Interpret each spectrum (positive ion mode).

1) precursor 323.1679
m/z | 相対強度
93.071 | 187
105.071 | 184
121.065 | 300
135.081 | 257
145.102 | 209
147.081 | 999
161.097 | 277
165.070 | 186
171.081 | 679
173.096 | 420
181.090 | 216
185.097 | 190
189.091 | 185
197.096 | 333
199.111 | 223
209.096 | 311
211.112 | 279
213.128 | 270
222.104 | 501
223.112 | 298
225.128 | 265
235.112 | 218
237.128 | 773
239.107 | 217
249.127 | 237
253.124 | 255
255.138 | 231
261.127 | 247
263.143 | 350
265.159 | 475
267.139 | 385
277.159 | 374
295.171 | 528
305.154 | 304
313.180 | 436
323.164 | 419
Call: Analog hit: fluprednisolone | CC12C=CC(=O)C=C1C(F)CC1C2C(O)CC2(C)C1CCC2(O)C(=O)CO | [M+H]+ | delta -56.0262 | -C3H4O. Ion C18H24FO4+, neutral C18H23FO4. Treat the relationship as a lead only. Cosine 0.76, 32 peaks.
Peak formulas, by exact mass: 323.164 = C18H24FO4+ (precursor); 295.171 = C17H24FO3+ (loss of CO); 249.127 = C18H17O+ (loss of H7FO3); 235.112 = C17H15O+ (loss of CH9FO3); 225.128 = C16H17O+ (loss of C2H7FO3); 223.112 = C16H15O+; 222.104 = C16H14O+•; 211.112 = C15H15O+; 209.096 = C15H13O+; 185.097 = C13H13O+; 173.096 = C12H13O+; 171.081 = C12H11O+; 165.070 = C13H9+; 161.097 = C11H13O+; 147.081 = C10H11O+; 135.081 = C9H11O+; 121.065 = C8H9O+

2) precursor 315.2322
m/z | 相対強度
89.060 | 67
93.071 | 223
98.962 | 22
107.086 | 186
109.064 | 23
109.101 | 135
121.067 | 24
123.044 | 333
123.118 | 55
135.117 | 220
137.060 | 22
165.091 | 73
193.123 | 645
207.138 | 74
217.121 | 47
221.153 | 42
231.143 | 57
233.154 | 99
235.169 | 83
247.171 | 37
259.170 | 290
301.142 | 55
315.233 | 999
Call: C21H31O2+; most likely C21H30O2 as [M+H]+. No structure assigned.
Peak formulas, by exact mass: 315.233 = C21H31O2+ (precursor); 259.170 = C17H23O2+ (loss of C4H8); 247.171 = C16H23O2+ (loss of C5H8); 235.169 = C15H23O2+ (loss of C6H8); 233.154 = C15H21O2+ (loss of C6H10); 207.138 = C13H19O2+; 193.123 = C12H17O2+; 165.091 = C10H13O2+; 135.117 = C10H15+; 123.118 = C9H15+; 123.044 = C7H7O2+; 109.101 = C8H13+; 107.086 = C8H11+; 93.071 = C7H9+
Candidates for C21H30O2 [M+H]+, with the chance of each: 0.20 delta9-Tetrahydrocannabinol, CCCCCc1cc(O)c2c(c1)OC(C)(C)C1CCC(C)=CC21; 0.19 Cannabidiol, C=C(C)C1CCC(C)=CC1c1c(O)cc(CCCCC)cc1O; 0.04 Isotetrahydrocannabinol, C=C(C)C1CCC2(C)CC1c1c(O)cc(CCCCC)cc1O2; 0.04 C=C(C)C1CCC=C(C)C1c1c(O)cc(CCCCC)cc1O; 0.04 CC=CC1CCC(C)=CC1c1c(O)cc(CCCCC)cc1O; 0.49 none of these

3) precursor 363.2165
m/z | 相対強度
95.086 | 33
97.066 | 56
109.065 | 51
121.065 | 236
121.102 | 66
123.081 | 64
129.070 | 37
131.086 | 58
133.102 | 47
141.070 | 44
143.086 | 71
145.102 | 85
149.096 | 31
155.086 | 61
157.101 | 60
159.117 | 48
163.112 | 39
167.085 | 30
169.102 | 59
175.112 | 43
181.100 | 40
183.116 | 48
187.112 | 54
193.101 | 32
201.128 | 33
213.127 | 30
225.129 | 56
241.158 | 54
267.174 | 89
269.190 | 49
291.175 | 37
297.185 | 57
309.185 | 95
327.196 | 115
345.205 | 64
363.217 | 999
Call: Tentative: Hydrocortisone (C21H30O5, [M+H]+), CC12CCC(=O)C=C1CCC1C2C(O)CC2(C)C1CCC2(O)C(=O)CO, or a close isomer. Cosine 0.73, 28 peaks.
Peak formulas, by exact mass: 363.217 = C21H31O5+ (precursor); 345.205 = C21H29O4+ (loss of H2O); 327.196 = C21H27O3+ (loss of 2 H2O); 309.185 = C21H25O2+ (loss of 3 H2O); 297.185 = C20H25O2+ (loss of CH6O3); 291.175 = C21H23O+ (loss of H8O4); 269.190 = C19H25O+ (loss of C2H6O4); 267.174 = C19H23O+ (loss of C2H8O4); 241.158 = C17H21O+; 213.127 = C15H17O+; 201.128 = C14H17O+; 187.112 = C13H15O+; 175.112 = C12H15O+; 169.102 = C13H13+; 163.112 = C11H15O+; 159.117 = C12H15+; 157.101 = C12H13+; 149.096 = C10H13O+; 145.102 = C11H13+; 143.086 = C11H11+; 123.081 = C8H11O+; 121.065 = C8H9O+; 109.065 = C7H9O+; 97.066 = C6H9O+

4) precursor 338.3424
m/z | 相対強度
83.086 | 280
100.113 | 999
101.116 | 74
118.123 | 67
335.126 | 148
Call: The ion is C22H44NO+.
Peak formulas, by exact mass: 118.123 = C6H16NO+; 100.113 = C6H14N+; 83.086 = C6H11+

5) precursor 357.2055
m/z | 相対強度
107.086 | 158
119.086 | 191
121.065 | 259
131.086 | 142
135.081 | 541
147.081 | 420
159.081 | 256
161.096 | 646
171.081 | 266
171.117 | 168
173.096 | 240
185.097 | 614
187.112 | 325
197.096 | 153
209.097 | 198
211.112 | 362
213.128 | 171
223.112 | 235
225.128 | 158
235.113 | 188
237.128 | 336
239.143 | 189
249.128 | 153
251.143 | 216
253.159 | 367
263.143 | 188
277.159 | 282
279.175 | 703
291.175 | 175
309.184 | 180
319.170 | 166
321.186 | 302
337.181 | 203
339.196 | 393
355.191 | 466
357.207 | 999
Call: The ion is C22H29O4+.
Peak formulas, by exact mass: 357.207 = C22H29O4+ (precursor); 339.196 = C22H27O3+ (loss of H2O); 321.186 = C22H25O2+ (loss of 2 H2O); 309.184 = C21H25O2+ (loss of CH4O2); 291.175 = C21H23O+ (loss of CH6O3); 279.175 = C20H23O+ (loss of C2H6O3); 277.159 = C20H21O+ (loss of C2H8O3); 263.143 = C19H19O+ (loss of C3H10O3); 253.159 = C18H21O+; 251.143 = C18H19O+; 239.143 = C17H19O+; 237.128 = C17H17O+; 225.128 = C16H17O+; 223.112 = C16H15O+; 213.128 = C15H17O+; 211.112 = C15H15O+; 209.097 = C15H13O+; 197.096 = C14H13O+; 187.112 = C13H15O+; 185.097 = C13H13O+; 173.096 = C12H13O+; 171.117 = C13H15+; 171.081 = C12H11O+; 161.096 = C11H13O+; 159.081 = C11H11O+; 147.081 = C10H11O+; 135.081 = C9H11O+; 131.086 = C10H11+; 121.065 = C8H9O+; 119.086 = C9H11+; 107.086 = C8H11+

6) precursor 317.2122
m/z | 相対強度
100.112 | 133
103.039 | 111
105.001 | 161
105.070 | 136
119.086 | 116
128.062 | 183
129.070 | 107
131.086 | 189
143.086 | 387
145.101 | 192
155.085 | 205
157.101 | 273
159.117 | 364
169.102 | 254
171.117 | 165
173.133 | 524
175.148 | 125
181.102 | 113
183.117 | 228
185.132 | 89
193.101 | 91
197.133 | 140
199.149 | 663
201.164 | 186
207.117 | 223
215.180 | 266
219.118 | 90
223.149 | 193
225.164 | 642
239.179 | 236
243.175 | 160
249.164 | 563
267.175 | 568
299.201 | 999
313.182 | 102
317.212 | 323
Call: The ion is C20H29O3+.
Peak formulas, by exact mass: 317.212 = C20H29O3+ (precursor); 299.201 = C20H27O2+ (loss of H2O); 267.175 = C19H23O+ (loss of CH6O2); 249.164 = C19H21+ (loss of CH8O3); 243.175 = C17H23O+ (loss of C3H6O2); 239.179 = C18H23+ (loss of C2H6O3); 225.164 = C17H21+ (loss of C3H8O3); 223.149 = C17H19+ (loss of C3H10O3); 219.118 = C17H15+ (loss of C3H14O3); 215.180 = C16H23+; 201.164 = C15H21+; 199.149 = C15H19+; 197.133 = C15H17+; 185.132 = C14H17+; 183.117 = C14H15+; 175.148 = C13H19+; 173.133 = C13H17+; 171.117 = C13H15+; 169.102 = C13H13+; 159.117 = C12H15+; 157.101 = C12H13+; 145.101 = C11H13+; 143.086 = C11H11+; 131.086 = C10H11+; 129.070 = C10H9+; 128.062 = C10H8+•; 119.086 = C9H11+; 105.070 = C8H9+; 103.039 = C4H7O3+
Candidates, with the chance of each: 0.41 Monalbidin E, COC(=O)CC(O)CC(O)CCC1C(C)C=CC2=CC(C)CC(O)C21 as [M+H-2H2O]+; 0.06 COC1CC(C)C=C2C=CC(C)C(CCC3CC(O)CC(=O)O3)C21 as [M+H-H2O]+; 0.04 COC(=O)CC(O)CC(O)CCC1(O)C(C)C=CC2=CC(C)CCC21 as [M+H-2H2O]+ (in silico); 0.49 none of these

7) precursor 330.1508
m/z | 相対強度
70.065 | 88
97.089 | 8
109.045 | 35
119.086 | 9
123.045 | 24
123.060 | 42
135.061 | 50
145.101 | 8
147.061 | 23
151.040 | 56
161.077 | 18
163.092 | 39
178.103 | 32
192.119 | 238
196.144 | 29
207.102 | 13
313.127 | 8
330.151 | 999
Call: [M+H]+ of Paroxetine (C19H20FNO3); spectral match. Fc1ccc(C2CCNCC2COc2ccc3c(c2)OCO3)cc1 Isomers are not excluded. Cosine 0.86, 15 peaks.
Peak formulas, by exact mass: 330.151 = C19H21FNO3+ (precursor); 192.119 = C12H15FN+ from *CC1CNCCC1c1ccc(F)cc1; 178.103 = C11H13FN+ from *C1CNCCC1c1ccc(F)cc1; 163.092 = C11H12F+; 161.077 = C11H10F+; 151.040 = C8H7O3+ from *COc1ccc2c(c1)OCO2; 147.061 = C10H8F+; 135.061 = C9H8F+; 123.060 = C8H8F+; 123.045 = C7H7O2+ from *c1ccc2c(c1)OCO2; 109.045 = C7H6F+ fluorobenzyl; 70.065 = C4H8N+

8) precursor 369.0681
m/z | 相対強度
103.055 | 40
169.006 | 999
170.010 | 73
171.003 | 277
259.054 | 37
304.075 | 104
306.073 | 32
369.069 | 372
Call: Level 3: C16H17ClN2O4S | [M+H]+ | COc1ccc(Cl)cc1C(=O)NCCc1ccc(S(N)(=O)=O)cc1 or isomer.
Peak formulas, by exact mass: 369.069 = C16H18ClN2O4S+ (precursor); 304.075 = C16H15ClNO3+ (loss of H3NOS)

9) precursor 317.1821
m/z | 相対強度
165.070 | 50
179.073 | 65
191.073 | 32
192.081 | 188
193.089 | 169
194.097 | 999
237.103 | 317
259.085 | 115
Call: Unknown.

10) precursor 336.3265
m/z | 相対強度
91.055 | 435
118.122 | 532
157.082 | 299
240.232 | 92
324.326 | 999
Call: Tentative composition C22H42NO+.
Peak formulas, by exact mass: 240.232 = C15H30NO+ (loss of C7H12); 118.122 = C6H16NO+; 91.055 = C7H7+

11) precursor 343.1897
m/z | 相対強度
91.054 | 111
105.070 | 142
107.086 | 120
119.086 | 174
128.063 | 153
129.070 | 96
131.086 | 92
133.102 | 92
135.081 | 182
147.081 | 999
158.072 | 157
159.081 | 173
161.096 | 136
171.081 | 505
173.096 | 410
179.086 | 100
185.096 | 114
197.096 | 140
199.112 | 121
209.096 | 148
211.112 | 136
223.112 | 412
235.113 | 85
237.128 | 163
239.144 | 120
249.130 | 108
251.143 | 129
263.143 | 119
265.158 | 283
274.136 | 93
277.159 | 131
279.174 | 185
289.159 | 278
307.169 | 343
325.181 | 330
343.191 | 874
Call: The ion is C21H27O4+.
Peak formulas, by exact mass: 343.191 = C21H27O4+ (precursor); 325.181 = C21H25O3+ (loss of H2O); 307.169 = C21H23O2+ (loss of 2 H2O); 289.159 = C21H21O+ (loss of 3 H2O); 279.174 = C20H23O+ (loss of CH2O2 + H2O); 277.159 = C20H21O+ (loss of CH6O3); 265.158 = C19H21O+ (loss of C2H6O3); 263.143 = C19H19O+ (loss of C2H8O3); 251.143 = C18H19O+ (loss of C3H8O3); 249.130 = C18H17O+ (loss of C3H10O3); 239.144 = C17H19O+; 237.128 = C17H17O+; 223.112 = C16H15O+; 211.112 = C15H15O+; 209.096 = C15H13O+; 199.112 = C14H15O+; 197.096 = C14H13O+; 185.096 = C13H13O+; 179.086 = C14H11+; 173.096 = C12H13O+; 171.081 = C12H11O+; 161.096 = C11H13O+; 159.081 = C11H11O+; 158.072 = C11H10O+•; 147.081 = C10H11O+; 135.081 = C9H11O+; 133.102 = C10H13+; 131.086 = C10H11+; 129.070 = C10H9+; 128.063 = C10H8+•; 119.086 = C9H11+; 107.086 = C8H11+; 105.070 = C8H9+; 91.054 = C7H7+

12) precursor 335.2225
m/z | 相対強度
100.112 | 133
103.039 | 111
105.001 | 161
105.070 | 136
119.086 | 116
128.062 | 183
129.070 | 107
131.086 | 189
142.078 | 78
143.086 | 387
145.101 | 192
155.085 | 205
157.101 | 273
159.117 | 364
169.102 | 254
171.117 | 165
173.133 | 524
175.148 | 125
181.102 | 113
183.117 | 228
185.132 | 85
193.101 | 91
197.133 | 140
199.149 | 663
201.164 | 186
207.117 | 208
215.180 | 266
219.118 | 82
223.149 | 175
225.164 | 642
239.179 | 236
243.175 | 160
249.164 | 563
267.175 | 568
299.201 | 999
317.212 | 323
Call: The ion is C20H31O4+.
Peak formulas, by exact mass: 317.212 = C20H29O3+ (loss of H2O); 299.201 = C20H27O2+ (loss of 2 H2O); 267.175 = C19H23O+ (loss of CH8O3); 249.164 = C19H21+ (loss of CH10O4); 243.175 = C17H23O+ (loss of C3H8O3); 239.179 = C18H23+ (loss of C2H8O4); 225.164 = C17H21+; 223.149 = C17H19+; 219.118 = C17H15+; 215.180 = C16H23+; 201.164 = C15H21+; 199.149 = C15H19+; 185.132 = C14H17+; 183.117 = C14H15+; 181.102 = C14H13+; 175.148 = C13H19+; 173.133 = C13H17+; 171.117 = C13H15+; 169.102 = C13H13+; 159.117 = C12H15+; 157.101 = C12H13+; 145.101 = C11H13+; 143.086 = C11H11+; 131.086 = C10H11+; 129.070 = C10H9+; 128.062 = C10H8+•; 119.086 = C9H11+; 105.070 = C8H9+; 103.039 = C4H7O3+
Candidates, with the chance of each: 0.21 Monalbidin E, COC(=O)CC(O)CC(O)CCC1C(C)C=CC2=CC(C)CC(O)C21 as [M+H-H2O]+; 0.11 COC(=O)CC(O)CC(O)CCC1c2ccc(C)cc2CCC1C as [M+H]+; 0.06 COC1CC(C)C=C2C=CC(C)C(CCC3CC(O)CC(=O)O3)C21 as [M+H]+; 0.03 COC1CC(=O)OC(CCC2C(C)C=CC3=CC(C)CC(O)C32)C1 as [M+H]+ (in silico); 0.59 none of these

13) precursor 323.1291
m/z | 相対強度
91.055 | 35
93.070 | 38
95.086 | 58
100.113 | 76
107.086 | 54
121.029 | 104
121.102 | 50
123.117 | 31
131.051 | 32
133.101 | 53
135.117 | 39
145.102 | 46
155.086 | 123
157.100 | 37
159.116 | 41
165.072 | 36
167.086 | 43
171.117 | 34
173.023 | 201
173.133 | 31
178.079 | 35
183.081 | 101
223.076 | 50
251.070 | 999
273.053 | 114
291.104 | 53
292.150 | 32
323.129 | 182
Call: C20H18O4, [M+H]+: Pyranocoumarin or an isomer (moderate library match). COC1(C)CC(c2ccccc2)c2c(c3ccccc3oc2=O)O1. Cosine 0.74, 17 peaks.
Peak formulas, by exact mass: 323.129 = C20H19O4+ (precursor); 291.104 = C19H15O3+ (loss of CH4O); 251.070 = C16H11O3+ (loss of C4H8O); 223.076 = C15H11O2+; 183.081 = C13H11O+; 167.086 = C13H11+; 155.086 = C12H11+; 131.051 = C9H7O+; 121.029 = C7H5O2+; 91.055 = C7H7+

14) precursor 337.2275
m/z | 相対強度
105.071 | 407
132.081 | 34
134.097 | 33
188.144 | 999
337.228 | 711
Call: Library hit: CCC(=O)N(c1ccccc1)C1CCN(CCc2ccccc2)CC1; C22H28N2O; [M+H]+.
Peak formulas, by exact mass: 337.228 = C22H29N2O+ (precursor); 188.144 = C13H18N+ from *C1CCN(CCc2ccccc2)CC1; 134.097 = C9H12N+; 132.081 = C9H10N+; 105.071 = C8H9+ from *CCc1ccccc1

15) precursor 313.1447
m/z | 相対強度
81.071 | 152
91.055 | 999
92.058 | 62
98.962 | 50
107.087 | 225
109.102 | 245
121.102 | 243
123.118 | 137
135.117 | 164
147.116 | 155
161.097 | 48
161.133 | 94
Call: The ion is C19H21O4+. Class: Benzene and substituted derivatives.
Peak formulas, by exact mass: 161.133 = C12H17+; 161.097 = C11H13O+; 135.117 = C10H15+; 123.118 = C9H15+; 121.102 = C9H13+; 109.102 = C8H13+; 107.087 = C8H11+; 91.055 = C7H7+; 81.071 = C6H9+

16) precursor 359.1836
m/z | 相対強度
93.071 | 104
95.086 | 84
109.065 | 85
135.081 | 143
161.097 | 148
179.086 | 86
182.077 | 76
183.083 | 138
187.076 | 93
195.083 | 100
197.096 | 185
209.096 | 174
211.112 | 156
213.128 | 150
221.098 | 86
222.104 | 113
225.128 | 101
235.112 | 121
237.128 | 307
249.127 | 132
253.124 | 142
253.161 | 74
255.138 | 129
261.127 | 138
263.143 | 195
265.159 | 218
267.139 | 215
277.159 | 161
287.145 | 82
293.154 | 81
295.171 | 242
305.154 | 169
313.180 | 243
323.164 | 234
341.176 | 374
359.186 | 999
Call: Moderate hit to prednisone, CC12C=CC(=O)C=C1CCC1C2C(=O)CC2(C)C1CCC2(O)C(=O)CO; C21H26O5 as [M+H]+. The formula is firmer than the structure. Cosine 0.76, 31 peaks.
Peak formulas, by exact mass: 359.186 = C21H27O5+ (precursor); 341.176 = C21H25O4+ (loss of H2O); 323.164 = C21H23O3+ (loss of 2 H2O); 313.180 = C20H25O3+ (loss of CH2O2); 305.154 = C21H21O2+ (loss of 3 H2O); 295.171 = C20H23O2+ (loss of CH2O2 + H2O); 293.154 = C20H21O2+ (loss of CH6O3); 287.145 = C21H19O+ (loss of H8O4); 277.159 = C20H21O+ (loss of CH6O4); 267.139 = C18H19O2+ (loss of C3H8O3); 265.159 = C19H21O+ (loss of C2H6O4); 263.143 = C19H19O+ (loss of C2H8O4); 261.127 = C19H17O+ (loss of C2H10O4); 255.138 = C17H19O2+; 253.161 = C18H21O+; 253.124 = C17H17O2+; 249.127 = C18H17O+; 237.128 = C17H17O+; 225.128 = C16H17O+; 213.128 = C15H17O+; 211.112 = C15H15O+; 209.096 = C15H13O+; 197.096 = C14H13O+; 187.076 = C12H11O2+; 161.097 = C11H13O+; 135.081 = C9H11O+

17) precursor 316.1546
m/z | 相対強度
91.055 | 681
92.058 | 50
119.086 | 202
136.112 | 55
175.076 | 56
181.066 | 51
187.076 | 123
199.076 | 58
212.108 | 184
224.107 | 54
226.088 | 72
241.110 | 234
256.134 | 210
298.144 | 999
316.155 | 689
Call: C18H21NO4, [M+H]+: oxycodone or an isomer (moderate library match). c12c(OC)ccc3c1C14CCN(C)C(C3)C1(O)CCC(=O)C4O2.
Peak formulas, by exact mass: 316.155 = C18H22NO4+ (precursor); 298.144 = C18H20NO3+ (loss of H2O); 256.134 = C16H18NO2+ (loss of C2H4O2); 241.110 = C15H15NO2+•; 226.088 = C14H12NO2+ (loss of C4H10O2); 224.107 = C15H14NO+ (loss of C3H8O3); 212.108 = C14H14NO+; 199.076 = C13H11O2+; 187.076 = C12H11O2+; 181.066 = C13H9O+; 175.076 = C11H11O2+

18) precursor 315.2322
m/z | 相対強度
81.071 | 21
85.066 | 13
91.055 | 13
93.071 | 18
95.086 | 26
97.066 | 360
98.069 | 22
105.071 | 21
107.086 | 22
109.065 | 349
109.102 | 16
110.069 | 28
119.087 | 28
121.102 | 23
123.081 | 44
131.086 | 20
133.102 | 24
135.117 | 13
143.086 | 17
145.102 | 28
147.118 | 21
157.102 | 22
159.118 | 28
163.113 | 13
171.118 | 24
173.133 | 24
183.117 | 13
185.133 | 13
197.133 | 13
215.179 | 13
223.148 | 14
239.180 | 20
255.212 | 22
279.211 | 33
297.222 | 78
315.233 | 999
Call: [M+H]+ of progesterone (C21H30O2); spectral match. CC(=O)C1CCC2C3CCC4=CC(=O)CCC4(C)C3CCC12C Could also be CC(=O)C1CCC2C3CC=C4CC(=O)CCC4(C)C3CCC12C. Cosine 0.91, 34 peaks.
Peak formulas, by exact mass: 315.233 = C21H31O2+ (precursor); 297.222 = C21H29O+ (loss of H2O); 279.211 = C21H27+ (loss of 2 H2O); 255.212 = C19H27+ (loss of C2H4O2); 239.180 = C18H23+ (loss of C3H8O2); 215.179 = C16H23+; 197.133 = C15H17+; 185.133 = C14H17+; 183.117 = C14H15+; 173.133 = C13H17+; 171.118 = C13H15+; 163.113 = C11H15O+; 159.118 = C12H15+; 157.102 = C12H13+; 147.118 = C11H15+; 145.102 = C11H13+; 135.117 = C10H15+; 133.102 = C10H13+; 131.086 = C10H11+; 123.081 = C8H11O+; 121.102 = C9H13+; 119.087 = C9H11+; 109.065 = C7H9O+; 107.086 = C8H11+; 105.071 = C8H9+; 97.066 = C6H9O+; 95.086 = C7H11+; 93.071 = C7H9+; 91.055 = C7H7+; 85.066 = C5H9O+; 81.071 = C6H9+
